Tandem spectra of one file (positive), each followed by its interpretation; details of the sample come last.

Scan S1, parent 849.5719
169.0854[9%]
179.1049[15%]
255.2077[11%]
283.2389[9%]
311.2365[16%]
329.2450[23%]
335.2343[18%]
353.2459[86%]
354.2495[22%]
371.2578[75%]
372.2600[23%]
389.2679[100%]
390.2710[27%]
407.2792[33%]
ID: The ion is C48H81O12+. Likely class: Steroids and steroid derivatives. RT = 4.2 min.
Fragment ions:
  407.2792: C24H39O5+
  389.2679: C24H37O4+
  371.2578: C24H35O3+
  353.2459: C24H33O2+
  335.2343: C24H31O+
  329.2450: C22H33O2+
  311.2365: C22H31O+
  179.1049: C11H15O2+
  169.0854: C9H13O3+

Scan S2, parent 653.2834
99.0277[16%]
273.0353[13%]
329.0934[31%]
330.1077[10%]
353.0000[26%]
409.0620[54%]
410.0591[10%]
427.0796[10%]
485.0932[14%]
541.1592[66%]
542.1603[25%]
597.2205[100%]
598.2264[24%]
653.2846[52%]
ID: Formula only (level 4): C36H39F3N2O6, [M+H]+. RT = 8.7 min.
Fragment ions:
  653.2846: precursor
  597.2205: C32H32F3N2O6+ loss of C4H8
  541.1592: C28H24F3N2O6+ loss of C8H16
  485.0932: C24H16F3N2O6+ loss of C12H24
  427.0796: C23H14F3O5+
  410.0591: C22H12F2O6+•

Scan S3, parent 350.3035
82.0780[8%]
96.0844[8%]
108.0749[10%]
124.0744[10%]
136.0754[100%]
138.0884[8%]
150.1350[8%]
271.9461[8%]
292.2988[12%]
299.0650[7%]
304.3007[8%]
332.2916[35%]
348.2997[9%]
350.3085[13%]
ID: The ion is C22H40NO2+. RT = 8.1 min.
Fragment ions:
  332.2916: C22H38NO+ loss of H2O
  304.3007: C21H38N+ loss of CH2O2
  292.2988: C20H38N+ loss of C2H2O2
  136.0754: C8H10NO+
  124.0744: C7H10NO+

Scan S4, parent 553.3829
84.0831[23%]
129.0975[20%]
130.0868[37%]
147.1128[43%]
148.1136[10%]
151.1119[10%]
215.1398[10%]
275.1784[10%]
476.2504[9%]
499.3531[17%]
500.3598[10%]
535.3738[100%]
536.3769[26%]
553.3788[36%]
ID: Likely formula C30H52N2O7 ([M+H]+, ion C30H53N2O7+). RT = 3.8 min.
Fragment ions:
  553.3788: precursor
  535.3738: C30H51N2O6+ loss of H2O
  499.3531: C30H47N2O4+ loss of 3 H2O
  275.1784: C21H23+
  215.1398: C10H19N2O3+
  151.1119: C10H15O+
  147.1128: C6H15N2O2+
  130.0868: C6H12NO2+
Possible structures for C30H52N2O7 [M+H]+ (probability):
  CC(CCC(=O)NC(CCCCN)C(=O)O)C1CCC2C3C(O)C(O)C4CC(O)C(O)CC4(C)C3CCC12C (in silico): 0.14
  CC(CCC(=O)NC(CCCCN)C(=O)O)C1CCC2C3C(O)C(O)C4CC(O)CCC4(C)C3CC(O)C12C (in silico): 0.08
  none of these: 0.78

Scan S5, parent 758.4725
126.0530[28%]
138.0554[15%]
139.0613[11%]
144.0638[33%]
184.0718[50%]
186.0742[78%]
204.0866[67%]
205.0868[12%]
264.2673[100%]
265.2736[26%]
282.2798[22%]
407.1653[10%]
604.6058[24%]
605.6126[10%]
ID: Precursor ion composition C43H69NO8P+; no structure assigned. RT = 8.7 min.
Fragment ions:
  282.2798: C18H36NO+
  264.2673: C18H34N+
  204.0866: C8H14NO5+
  186.0742: C8H12NO4+
  184.0718: C5H15NO4P+
  139.0613: C7H9NO2+•
  138.0554: C7H8NO2+

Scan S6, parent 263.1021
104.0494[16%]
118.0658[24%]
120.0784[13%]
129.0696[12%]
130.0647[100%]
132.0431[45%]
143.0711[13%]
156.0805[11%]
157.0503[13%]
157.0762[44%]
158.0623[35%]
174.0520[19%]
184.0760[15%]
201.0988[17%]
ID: Likely formula C13H14N2O4 ([M+H]+, ion C13H15N2O4+). RT = 1.8 min.
Fragment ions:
  184.0760: C12H10NO+ loss of CH5NO3
  157.0762: C10H9N2+ loss of C3H6O4
  156.0805: C11H10N+ loss of C2H5NO4
  132.0431: C8H6NO+ loss of C5H9NO3
  130.0647: C9H8N+ loss of C4H7NO4
  129.0696: C10H9+ loss of C3H6N2O4
  118.0658: C8H8N+ loss of C5H7NO4
  104.0494: C7H6N+ loss of C6H9NO4
Possible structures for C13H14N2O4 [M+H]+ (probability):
  CC(=O)N1C(C(=O)O)CC2(O)c3ccccc3NC12: 0.34
  none of these: 0.66

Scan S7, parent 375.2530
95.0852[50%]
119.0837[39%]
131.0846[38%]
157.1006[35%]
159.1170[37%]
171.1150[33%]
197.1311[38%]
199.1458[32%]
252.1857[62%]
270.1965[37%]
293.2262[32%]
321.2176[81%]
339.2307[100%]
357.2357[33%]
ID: The ion is C23H35O4+. RT = 4.1 min.
Fragment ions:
  339.2307: C23H31O2+ loss of 2 H2O
  293.2262: C22H29+ loss of CH6O4
  270.1965: C19H26O+•
  252.1857: C19H24+•
  197.1311: C15H17+ loss of C8H18O4
  159.1170: C12H15+
  157.1006: C12H13+
  131.0846: C10H11+
  95.0852: C7H11+

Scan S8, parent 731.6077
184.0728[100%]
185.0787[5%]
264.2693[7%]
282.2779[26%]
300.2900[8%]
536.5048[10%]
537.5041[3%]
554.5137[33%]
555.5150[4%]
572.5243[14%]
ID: sphingomyelin; SM 36:1;O2; C41H83N2O6P; [M+H]+. RT = 9.2 min.
Fragment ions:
  536.5048: C34H66NO3+ loss of C7H18NO3P
  300.2900: C18H38NO2+
  282.2779: C18H36NO+
  264.2693: C18H34N+
  184.0728: C5H15NO4P+

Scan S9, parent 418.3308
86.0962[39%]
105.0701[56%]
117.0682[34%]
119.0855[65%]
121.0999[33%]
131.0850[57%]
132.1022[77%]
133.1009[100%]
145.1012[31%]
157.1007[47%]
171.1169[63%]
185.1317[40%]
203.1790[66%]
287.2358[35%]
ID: Likely formula C26H43NO3 ([M+H]+, ion C26H44NO3+). Likely class: Carboxylic acids and derivatives. RT = 7.9 min.
Fragment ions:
  287.2358: C20H31O+ loss of C6H13NO2
  203.1790: C15H23+
  185.1317: C14H17+
  171.1169: C13H15+
  157.1007: C12H13+
  145.1012: C11H13+
  133.1009: C10H13+
  132.1022: C6H14NO2+
  131.0850: C10H11+
  121.0999: C9H13+
  119.0855: C9H11+
  105.0701: C8H9+
  86.0962: C5H12N+

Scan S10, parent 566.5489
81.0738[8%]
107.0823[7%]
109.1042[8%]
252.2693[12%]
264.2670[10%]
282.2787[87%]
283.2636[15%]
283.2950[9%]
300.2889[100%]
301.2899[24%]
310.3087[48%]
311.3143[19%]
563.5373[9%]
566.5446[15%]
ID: The ion is C36H72NO3+. RT = 9.5 min.
Fragment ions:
  566.5446: precursor
  310.3087: C20H40NO+
  300.2889: C18H38NO2+
  283.2636: C18H35O2+
  282.2787: C18H36NO+
  264.2670: C18H34N+
  252.2693: C17H34N+

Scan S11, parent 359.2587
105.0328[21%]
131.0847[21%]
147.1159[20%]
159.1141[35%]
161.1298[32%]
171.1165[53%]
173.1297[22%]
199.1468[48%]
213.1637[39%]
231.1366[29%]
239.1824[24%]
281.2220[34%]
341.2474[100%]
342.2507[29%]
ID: The ion is C23H35O3+. Likely class: Steroids and steroid derivatives. RT = 4.8 min.
Fragment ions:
  341.2474: C23H33O2+ loss of H2O
  231.1366: C15H19O2+ loss of C8H16O
  213.1637: C16H21+ loss of C7H14O3
  199.1468: C15H19+ loss of C8H16O3
  171.1165: C13H15+ loss of C10H20O3
  147.1159: C11H15+
  131.0847: C10H11+
  105.0328: C7H5O+

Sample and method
Organism or sample type: Mus musculus
Mass spectrometer: impact
Method: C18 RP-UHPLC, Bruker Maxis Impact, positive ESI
Health: healthy
Material: caecum tissue
Extract: methanol-water (1:1)
Study: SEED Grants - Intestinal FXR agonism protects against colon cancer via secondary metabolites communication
Keywords: SEED Grants, Mouse, GNPS, Metabolomics
